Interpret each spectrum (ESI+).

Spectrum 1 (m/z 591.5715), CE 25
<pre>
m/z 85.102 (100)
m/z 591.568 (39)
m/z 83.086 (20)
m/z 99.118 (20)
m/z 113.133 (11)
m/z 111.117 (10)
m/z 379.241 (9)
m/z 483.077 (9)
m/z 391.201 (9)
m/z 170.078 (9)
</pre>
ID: The ion is best explained as C39H75O3+. Observed at 1046 s.
Peak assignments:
83.086: C6H11+
85.102: C6H13+
99.118: C7H15+
111.117: C8H15+
113.133: C8H17+
591.568: C39H75O3+ precursor

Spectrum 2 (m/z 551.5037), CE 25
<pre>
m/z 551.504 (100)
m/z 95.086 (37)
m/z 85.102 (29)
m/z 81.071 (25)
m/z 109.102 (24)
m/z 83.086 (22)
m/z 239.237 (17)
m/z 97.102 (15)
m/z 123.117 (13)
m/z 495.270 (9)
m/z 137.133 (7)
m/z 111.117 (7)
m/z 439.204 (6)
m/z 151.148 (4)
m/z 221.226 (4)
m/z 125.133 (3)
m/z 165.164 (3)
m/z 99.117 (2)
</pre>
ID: The ion is C35H67O4+. Likely class: Glycerolipids. Confidence 1.00. Observed at 1034 s.
Peak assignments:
81.071: C6H9+
83.086: C6H11+
85.102: C6H13+
95.086: C7H11+
97.102: C7H13+
99.117: C7H15+
109.102: C8H13+
111.117: C8H15+
123.117: C9H15+
125.133: C9H17+
137.133: C10H17+
151.148: C11H19+
165.164: C12H21+
239.237: C16H31O+
551.504: C35H67O4+ precursor

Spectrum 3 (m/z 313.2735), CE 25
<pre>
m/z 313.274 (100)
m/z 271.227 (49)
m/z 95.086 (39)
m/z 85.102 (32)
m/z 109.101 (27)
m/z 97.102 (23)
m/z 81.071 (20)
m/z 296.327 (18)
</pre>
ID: The ion is C19H37O3+. Likely class: Glycerolipids. Confidence 1.00. Observed at 1050 s.
Peak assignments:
81.071: C6H9+
85.102: C6H13+
95.086: C7H11+
97.102: C7H13+
109.101: C8H13+
271.227: C16H31O3+
313.274: C19H37O3+ precursor

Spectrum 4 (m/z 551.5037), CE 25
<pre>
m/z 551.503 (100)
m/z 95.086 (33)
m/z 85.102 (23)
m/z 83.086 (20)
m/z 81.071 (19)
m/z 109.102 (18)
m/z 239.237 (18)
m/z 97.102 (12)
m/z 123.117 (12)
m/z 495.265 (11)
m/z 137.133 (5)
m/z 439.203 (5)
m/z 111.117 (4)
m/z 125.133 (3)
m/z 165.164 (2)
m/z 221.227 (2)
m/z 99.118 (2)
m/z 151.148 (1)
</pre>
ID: The ion is C35H67O4+. Confidence 1.00. Observed at 1019 s.
Peak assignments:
81.071: C6H9+
83.086: C6H11+
85.102: C6H13+
95.086: C7H11+
97.102: C7H13+
99.118: C7H15+
109.102: C8H13+
111.117: C8H15+
123.117: C9H15+
125.133: C9H17+
137.133: C10H17+
151.148: C11H19+
165.164: C12H21+
221.227: C16H29+
551.503: C35H67O4+ precursor

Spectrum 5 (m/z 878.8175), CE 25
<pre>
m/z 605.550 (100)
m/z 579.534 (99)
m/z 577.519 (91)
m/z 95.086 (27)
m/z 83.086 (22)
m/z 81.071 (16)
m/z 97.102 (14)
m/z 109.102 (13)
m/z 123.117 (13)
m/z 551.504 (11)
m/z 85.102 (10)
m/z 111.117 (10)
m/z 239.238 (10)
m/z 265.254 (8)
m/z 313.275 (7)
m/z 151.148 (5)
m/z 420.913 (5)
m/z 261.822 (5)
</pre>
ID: triacylglycerol; TG 52:1; C55H104O6; [M+NH4]+. Observed at 1023 s.
Peak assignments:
81.071: C6H9+
83.086: C6H11+
85.102: C6H13+
95.086: C7H11+
97.102: C7H13+
109.102: C8H13+
111.117: C8H15+
123.117: C9H15+
151.148: C11H19+
239.238: C16H31O+
265.254: C18H33O+
313.275: C19H37O3+
551.504: C35H67O4+

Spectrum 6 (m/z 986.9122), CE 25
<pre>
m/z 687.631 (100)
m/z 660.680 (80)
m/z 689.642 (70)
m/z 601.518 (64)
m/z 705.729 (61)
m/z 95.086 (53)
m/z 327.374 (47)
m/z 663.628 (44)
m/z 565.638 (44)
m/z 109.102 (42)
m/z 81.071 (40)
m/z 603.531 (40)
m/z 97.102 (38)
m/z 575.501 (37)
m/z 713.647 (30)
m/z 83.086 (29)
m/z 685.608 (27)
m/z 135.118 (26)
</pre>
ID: The ion is C63H120NO6+. Confidence 0.98. Observed at 1043 s.
Peak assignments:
81.071: C6H9+
83.086: C6H11+
95.086: C7H11+
97.102: C7H13+
109.102: C8H13+
135.118: C10H15+
687.631: C45H83O4+
705.729: C51H93+
713.647: C47H85O4+

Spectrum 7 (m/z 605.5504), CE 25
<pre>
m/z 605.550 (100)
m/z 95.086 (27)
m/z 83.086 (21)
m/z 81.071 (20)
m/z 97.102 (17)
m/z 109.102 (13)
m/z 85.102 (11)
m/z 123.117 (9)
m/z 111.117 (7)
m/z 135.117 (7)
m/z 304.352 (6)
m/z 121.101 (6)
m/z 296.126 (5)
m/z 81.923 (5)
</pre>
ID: The ion is C39H73O4+. Likely class: Glycerolipids. Confidence 0.99. Observed at 1047 s.
Peak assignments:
81.071: C6H9+
83.086: C6H11+
85.102: C6H13+
95.086: C7H11+
97.102: C7H13+
109.102: C8H13+
111.117: C8H15+
121.101: C9H13+
123.117: C9H15+
135.117: C10H15+
605.550: C39H73O4+ precursor

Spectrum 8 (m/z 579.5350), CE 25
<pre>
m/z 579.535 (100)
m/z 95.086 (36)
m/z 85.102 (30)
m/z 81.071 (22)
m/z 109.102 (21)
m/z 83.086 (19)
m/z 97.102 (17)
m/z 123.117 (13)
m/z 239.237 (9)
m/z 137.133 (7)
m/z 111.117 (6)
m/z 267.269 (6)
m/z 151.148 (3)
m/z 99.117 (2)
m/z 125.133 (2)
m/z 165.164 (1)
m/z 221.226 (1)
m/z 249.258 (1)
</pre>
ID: The ion is C37H71O4+. Likely class: Glycerolipids. Confidence 0.99. Observed at 1026 s.
Peak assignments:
81.071: C6H9+
83.086: C6H11+
85.102: C6H13+
95.086: C7H11+
97.102: C7H13+
99.117: C7H15+
109.102: C8H13+
111.117: C8H15+
123.117: C9H15+
125.133: C9H17+
137.133: C10H17+
151.148: C11H19+
165.164: C12H21+
579.535: C37H71O4+ precursor

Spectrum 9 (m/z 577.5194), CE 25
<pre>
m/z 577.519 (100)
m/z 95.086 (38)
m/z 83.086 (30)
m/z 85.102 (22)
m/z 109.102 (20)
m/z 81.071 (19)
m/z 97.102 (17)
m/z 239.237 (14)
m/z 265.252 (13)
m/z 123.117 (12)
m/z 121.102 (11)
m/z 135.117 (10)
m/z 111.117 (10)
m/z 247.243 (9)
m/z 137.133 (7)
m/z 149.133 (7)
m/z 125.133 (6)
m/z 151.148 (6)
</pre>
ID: The ion is C37H69O4+. Likely class: Glycerolipids. Confidence 1.00. Observed at 1036 s.
Peak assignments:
81.071: C6H9+
83.086: C6H11+
85.102: C6H13+
95.086: C7H11+
97.102: C7H13+
109.102: C8H13+
111.117: C8H15+
121.102: C9H13+
123.117: C9H15+
125.133: C9H17+
135.117: C10H15+
137.133: C10H17+
149.133: C11H17+
151.148: C11H19+
247.243: C18H31+
577.519: C37H69O4+ precursor

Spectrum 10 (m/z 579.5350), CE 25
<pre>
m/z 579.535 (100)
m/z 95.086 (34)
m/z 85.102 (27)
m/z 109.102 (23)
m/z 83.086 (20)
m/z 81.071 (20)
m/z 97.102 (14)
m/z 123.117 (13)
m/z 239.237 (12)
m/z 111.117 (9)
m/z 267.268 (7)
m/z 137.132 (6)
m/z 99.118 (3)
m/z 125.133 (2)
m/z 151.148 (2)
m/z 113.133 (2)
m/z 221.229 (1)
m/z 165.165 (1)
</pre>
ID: The ion is C37H71O4+. Likely class: Glycerolipids. Confidence 0.99. Observed at 1046 s.
Peak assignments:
81.071: C6H9+
83.086: C6H11+
85.102: C6H13+
95.086: C7H11+
97.102: C7H13+
99.118: C7H15+
109.102: C8H13+
111.117: C8H15+
113.133: C8H17+
123.117: C9H15+
125.133: C9H17+
137.132: C10H17+
151.148: C11H19+
165.165: C12H21+
579.535: C37H71O4+ precursor

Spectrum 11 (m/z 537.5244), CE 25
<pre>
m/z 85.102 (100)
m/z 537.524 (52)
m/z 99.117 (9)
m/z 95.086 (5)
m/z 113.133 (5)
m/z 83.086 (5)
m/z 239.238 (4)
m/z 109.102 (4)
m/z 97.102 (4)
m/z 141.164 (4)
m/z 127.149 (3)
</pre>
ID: Level 4: C35H69O3+. Observed at 1032 s.
Peak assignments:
83.086: C6H11+
85.102: C6H13+
95.086: C7H11+
99.117: C7H15+
109.102: C8H13+
113.133: C8H17+
239.238: C16H31O+
537.524: C35H69O3+ precursor

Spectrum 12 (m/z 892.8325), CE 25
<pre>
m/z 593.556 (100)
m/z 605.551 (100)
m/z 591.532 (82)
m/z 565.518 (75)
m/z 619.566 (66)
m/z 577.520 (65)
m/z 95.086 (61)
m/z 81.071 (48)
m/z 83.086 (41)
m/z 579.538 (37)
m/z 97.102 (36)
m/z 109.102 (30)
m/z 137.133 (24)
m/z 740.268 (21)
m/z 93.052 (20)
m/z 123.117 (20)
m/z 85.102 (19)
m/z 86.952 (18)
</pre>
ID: Lipid: TG 53:1 (C56H106O6, [M+NH4]+). Observed at 1013 s.
Peak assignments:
81.071: C6H9+
83.086: C6H11+
85.102: C6H13+
95.086: C7H11+
97.102: C7H13+
109.102: C8H13+
123.117: C9H15+
137.133: C10H17+
579.538: C37H71O4+

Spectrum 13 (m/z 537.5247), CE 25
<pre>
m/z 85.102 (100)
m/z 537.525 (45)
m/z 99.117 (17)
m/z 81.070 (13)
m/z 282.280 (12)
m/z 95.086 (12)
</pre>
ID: Tentative composition C35H69O3+. Confidence 0.51. Observed at 1056 s.
Peak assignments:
81.070: C6H9+
85.102: C6H13+
95.086: C7H11+
99.117: C7H15+
537.525: C35H69O3+ precursor

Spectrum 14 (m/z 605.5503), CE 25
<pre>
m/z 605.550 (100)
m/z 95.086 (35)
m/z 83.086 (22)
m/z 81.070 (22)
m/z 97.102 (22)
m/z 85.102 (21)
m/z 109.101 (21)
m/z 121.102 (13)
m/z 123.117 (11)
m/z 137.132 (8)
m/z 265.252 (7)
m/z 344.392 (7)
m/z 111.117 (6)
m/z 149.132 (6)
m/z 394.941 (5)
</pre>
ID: The ion is C39H73O4+. Likely class: Glycerolipids. Confidence 1.00. Observed at 1034 s.
Peak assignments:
81.070: C6H9+
83.086: C6H11+
85.102: C6H13+
95.086: C7H11+
97.102: C7H13+
109.101: C8H13+
111.117: C8H15+
121.102: C9H13+
123.117: C9H15+
137.132: C10H17+
605.550: C39H73O4+ precursor

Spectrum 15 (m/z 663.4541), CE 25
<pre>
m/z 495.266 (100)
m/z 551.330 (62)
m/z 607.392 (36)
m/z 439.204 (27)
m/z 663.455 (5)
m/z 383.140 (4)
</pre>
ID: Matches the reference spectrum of Tris(2,4-di-tert-butylphenyl)phosphate. Formula C42H63O4P, ion [M+H]+, structure CC(C)(C)c1ccc(OP(=O)(Oc2ccc(C(C)(C)C)cc2C(C)(C)C)Oc2ccc(C(C)(C)C)cc2C(C)(C)C)c(C(C)(C)C)c1. Compound class: Organic phosphoric acids and derivatives. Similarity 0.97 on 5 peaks. Observed at 1022 s.
Peak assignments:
439.204: C26H32O4P+
551.330: C34H48O4P+
663.455: C42H64O4P+ precursor

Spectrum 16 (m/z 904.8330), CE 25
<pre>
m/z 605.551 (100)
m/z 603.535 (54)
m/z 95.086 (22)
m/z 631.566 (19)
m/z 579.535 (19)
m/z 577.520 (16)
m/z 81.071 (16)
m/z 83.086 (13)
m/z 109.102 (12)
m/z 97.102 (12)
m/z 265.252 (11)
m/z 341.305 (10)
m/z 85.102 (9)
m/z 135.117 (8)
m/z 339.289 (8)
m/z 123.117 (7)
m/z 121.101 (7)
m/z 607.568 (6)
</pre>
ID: Level 3: TG 54:2 | C57H106O6 | [M+NH4]+. Observed at 1017 s.
Peak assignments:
81.071: C6H9+
83.086: C6H11+
85.102: C6H13+
95.086: C7H11+
97.102: C7H13+
109.102: C8H13+
121.101: C9H13+
123.117: C9H15+
135.117: C10H15+
607.568: C39H75O4+

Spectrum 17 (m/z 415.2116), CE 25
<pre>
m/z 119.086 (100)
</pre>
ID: The ion is C24H31O6+. Confidence 0.92. Observed at 1038 s.
Structure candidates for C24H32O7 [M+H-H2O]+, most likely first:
Schizandrin, COc1cc2c(c(OC)c1OC)-c1c(cc(OC)c(OC)c1OC)CC(C)(O)C(C)C2 0.27
none of these 0.73
Peak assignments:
119.086: C9H11+

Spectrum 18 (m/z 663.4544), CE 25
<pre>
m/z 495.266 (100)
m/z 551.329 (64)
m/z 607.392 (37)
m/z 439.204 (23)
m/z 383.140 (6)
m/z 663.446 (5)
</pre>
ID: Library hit: Tris(2,4-di-tert-butylphenyl)phosphate; C42H63O4P; [M+H]+; CC(C)(C)c1ccc(OP(=O)(Oc2ccc(C(C)(C)C)cc2C(C)(C)C)Oc2ccc(C(C)(C)C)cc2C(C)(C)C)c(C(C)(C)C)c1. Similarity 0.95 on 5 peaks. Observed at 1054 s.
Peak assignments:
439.204: C26H32O4P+
551.329: C34H48O4P+
607.392: C38H56O4P+

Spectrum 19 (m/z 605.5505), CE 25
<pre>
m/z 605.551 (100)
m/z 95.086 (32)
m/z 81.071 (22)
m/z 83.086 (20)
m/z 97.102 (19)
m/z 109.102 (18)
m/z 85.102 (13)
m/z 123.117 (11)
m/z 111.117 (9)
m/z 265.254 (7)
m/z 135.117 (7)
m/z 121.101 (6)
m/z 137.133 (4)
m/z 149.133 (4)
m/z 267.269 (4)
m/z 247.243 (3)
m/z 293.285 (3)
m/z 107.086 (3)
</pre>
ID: The ion is C39H73O4+. Likely class: Glycerolipids. Confidence 1.00. Observed at 1025 s.
Peak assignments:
81.071: C6H9+
83.086: C6H11+
85.102: C6H13+
95.086: C7H11+
97.102: C7H13+
107.086: C8H11+
109.102: C8H13+
111.117: C8H15+
121.101: C9H13+
123.117: C9H15+
135.117: C10H15+
137.133: C10H17+
149.133: C11H17+
247.243: C18H31+
265.254: C18H33O+
267.269: C18H35O+
293.285: C20H37O+
605.551: C39H73O4+ precursor

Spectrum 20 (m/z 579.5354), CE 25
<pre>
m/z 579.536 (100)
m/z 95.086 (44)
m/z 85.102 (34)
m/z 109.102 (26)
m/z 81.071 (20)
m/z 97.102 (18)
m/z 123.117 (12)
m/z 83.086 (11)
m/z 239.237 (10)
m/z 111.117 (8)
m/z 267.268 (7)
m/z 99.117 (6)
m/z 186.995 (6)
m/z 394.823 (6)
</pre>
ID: The ion is C37H71O4+. Likely class: Glycerolipids. Confidence 0.99. Observed at 1061 s.
Peak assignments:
81.071: C6H9+
83.086: C6H11+
85.102: C6H13+
95.086: C7H11+
97.102: C7H13+
99.117: C7H15+
109.102: C8H13+
111.117: C8H15+
123.117: C9H15+
239.237: C16H31O+
579.536: C37H71O4+ precursor

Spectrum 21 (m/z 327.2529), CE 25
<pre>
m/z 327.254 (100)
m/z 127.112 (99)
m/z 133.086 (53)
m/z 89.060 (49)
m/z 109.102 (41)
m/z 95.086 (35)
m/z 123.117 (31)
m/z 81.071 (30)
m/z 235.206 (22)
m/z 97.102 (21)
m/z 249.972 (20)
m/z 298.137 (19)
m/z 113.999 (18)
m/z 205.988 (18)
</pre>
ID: The ion is C19H35O4+. Confidence 1.00. Observed at 1061 s.
Peak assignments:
81.071: C6H9+
95.086: C7H11+
97.102: C7H13+
109.102: C8H13+
123.117: C9H15+
127.112: C8H15O+
327.254: C19H35O4+ precursor

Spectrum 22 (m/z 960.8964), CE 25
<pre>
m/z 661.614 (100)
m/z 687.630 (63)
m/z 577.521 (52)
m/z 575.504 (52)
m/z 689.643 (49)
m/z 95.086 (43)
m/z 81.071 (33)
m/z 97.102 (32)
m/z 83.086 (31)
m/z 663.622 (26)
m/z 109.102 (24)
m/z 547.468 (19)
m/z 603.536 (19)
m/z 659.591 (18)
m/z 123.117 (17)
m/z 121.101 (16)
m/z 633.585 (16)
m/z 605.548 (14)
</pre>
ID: Lipid: TG 58:2 (C61H114O6, [M+NH4]+). Only the total of carbons and double bonds is known. Observed at 1043 s.
Peak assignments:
81.071: C6H9+
83.086: C6H11+
95.086: C7H11+
97.102: C7H13+
109.102: C8H13+
121.101: C9H13+
123.117: C9H15+
577.521: C37H69O4+
603.536: C39H71O4+
633.585: C41H77O4+
687.630: C45H83O4+

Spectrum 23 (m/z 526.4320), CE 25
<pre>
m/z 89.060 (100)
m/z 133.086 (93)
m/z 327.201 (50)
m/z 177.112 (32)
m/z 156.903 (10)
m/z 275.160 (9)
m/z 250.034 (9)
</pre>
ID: Likely formula C27H56O8 ([M+NH4]+, ion C27H60NO8+). Likely class: Organooxygen compounds. Confidence 0.98. Observed at 1052 s.
Structure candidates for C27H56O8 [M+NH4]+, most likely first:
CCCCCCCCCCCCCOCCOCCOCCOCCOCCOCCOCCO 0.19
CCCCCCCCCCCC(C)OCCOCCOCCOCCOCCOCCOCCO (in silico) 0.10
none of these 0.71

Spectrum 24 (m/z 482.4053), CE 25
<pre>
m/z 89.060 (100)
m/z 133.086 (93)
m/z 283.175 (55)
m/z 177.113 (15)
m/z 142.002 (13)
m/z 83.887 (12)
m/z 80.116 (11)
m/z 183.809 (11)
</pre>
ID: Likely formula C25H52O7 ([M+NH4]+, ion C25H56NO7+). Confidence 0.92. Observed at 1062 s.
Structure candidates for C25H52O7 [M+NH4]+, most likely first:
CCCCCCCCCCCCCOCCOCCOCCOCCOCCOCCO 0.28
CCCCCCCCCCCC(C)OCCOCCOCCOCCOCCOCCO (in silico) 0.06
none of these 0.66

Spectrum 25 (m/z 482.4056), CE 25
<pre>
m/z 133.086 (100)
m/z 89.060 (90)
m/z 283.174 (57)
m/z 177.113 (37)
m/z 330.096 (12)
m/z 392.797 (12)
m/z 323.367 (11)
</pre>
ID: Likely formula C25H52O7 ([M+NH4]+, ion C25H56NO7+). Confidence 0.92. Observed at 1051 s.
Structure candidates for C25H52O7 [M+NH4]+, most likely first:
CCCCCCCCCCCCCOCCOCCOCCOCCOCCOCCO 0.28
CCCCCCCCCCCC(C)OCCOCCOCCOCCOCCOCCO (in silico) 0.06
none of these 0.66

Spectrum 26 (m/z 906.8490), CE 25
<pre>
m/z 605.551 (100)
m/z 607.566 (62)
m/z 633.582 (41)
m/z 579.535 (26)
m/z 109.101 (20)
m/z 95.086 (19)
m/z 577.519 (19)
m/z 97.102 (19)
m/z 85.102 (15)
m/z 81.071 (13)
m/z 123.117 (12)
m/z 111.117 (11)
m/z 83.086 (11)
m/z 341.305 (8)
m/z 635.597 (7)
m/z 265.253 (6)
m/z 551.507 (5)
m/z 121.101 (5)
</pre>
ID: [M+NH4]+ of TG 54:1, C57H108O6 (rule-based lipid annotation). Observed at 1031 s.
Peak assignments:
81.071: C6H9+
83.086: C6H11+
85.102: C6H13+
95.086: C7H11+
97.102: C7H13+
109.101: C8H13+
111.117: C8H15+
121.101: C9H13+
123.117: C9H15+
551.507: C35H67O4+

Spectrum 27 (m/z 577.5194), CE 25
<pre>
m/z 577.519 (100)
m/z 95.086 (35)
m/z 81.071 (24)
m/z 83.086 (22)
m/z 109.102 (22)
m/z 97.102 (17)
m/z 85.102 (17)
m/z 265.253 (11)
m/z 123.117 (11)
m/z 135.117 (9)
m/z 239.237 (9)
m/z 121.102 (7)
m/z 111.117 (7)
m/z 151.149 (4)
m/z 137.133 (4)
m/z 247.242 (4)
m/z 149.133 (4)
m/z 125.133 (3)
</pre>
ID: The ion is C37H69O4+. Likely class: Glycerolipids. Confidence 1.00. Observed at 1019 s.
Peak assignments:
81.071: C6H9+
83.086: C6H11+
85.102: C6H13+
95.086: C7H11+
97.102: C7H13+
109.102: C8H13+
111.117: C8H15+
121.102: C9H13+
123.117: C9H15+
125.133: C9H17+
135.117: C10H15+
137.133: C10H17+
149.133: C11H17+
151.149: C11H19+
239.237: C16H31O+
577.519: C37H69O4+ precursor

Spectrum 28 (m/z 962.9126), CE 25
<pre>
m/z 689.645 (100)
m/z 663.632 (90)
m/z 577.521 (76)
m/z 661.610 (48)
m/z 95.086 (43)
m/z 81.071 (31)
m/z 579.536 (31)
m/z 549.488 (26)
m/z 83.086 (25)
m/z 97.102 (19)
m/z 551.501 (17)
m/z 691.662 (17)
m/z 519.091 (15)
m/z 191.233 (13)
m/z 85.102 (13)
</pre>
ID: Level 3: TG 58:1 | C61H116O6 | [M+NH4]+. Observed at 1055 s.
Peak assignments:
81.071: C6H9+
83.086: C6H11+
85.102: C6H13+
95.086: C7H11+
97.102: C7H13+
577.521: C37H69O4+
663.632: C43H83O4+
691.662: C45H87O4+

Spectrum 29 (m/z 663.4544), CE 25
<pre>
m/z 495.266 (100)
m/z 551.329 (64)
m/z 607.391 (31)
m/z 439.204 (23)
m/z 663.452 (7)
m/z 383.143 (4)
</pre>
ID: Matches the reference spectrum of Tris(2,4-di-tert-butylphenyl)phosphate. Formula C42H63O4P, ion [M+H]+, structure CC(C)(C)c1ccc(OP(=O)(Oc2ccc(C(C)(C)C)cc2C(C)(C)C)Oc2ccc(C(C)(C)C)cc2C(C)(C)C)c(C(C)(C)C)c1. (Organic acids and derivatives > Organic phosphoric acids and derivatives). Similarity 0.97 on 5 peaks. Observed at 1046 s.
Peak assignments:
383.143: C22H24O4P+
439.204: C26H32O4P+
551.329: C34H48O4P+
663.452: C42H64O4P+ precursor

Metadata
Source: Homo sapiens
MS platform: Thermo Q Exactive Orbitrap
Sample metadata: blank or medium control
Strain: RCC4
Material: renal cancer cells
Genotype: control shRNA (shNC)
Method: positive ion mode
Extract: methanol-chloroform lipid extraction
Medium: DMEM with 10% fetal bovine serum
Study: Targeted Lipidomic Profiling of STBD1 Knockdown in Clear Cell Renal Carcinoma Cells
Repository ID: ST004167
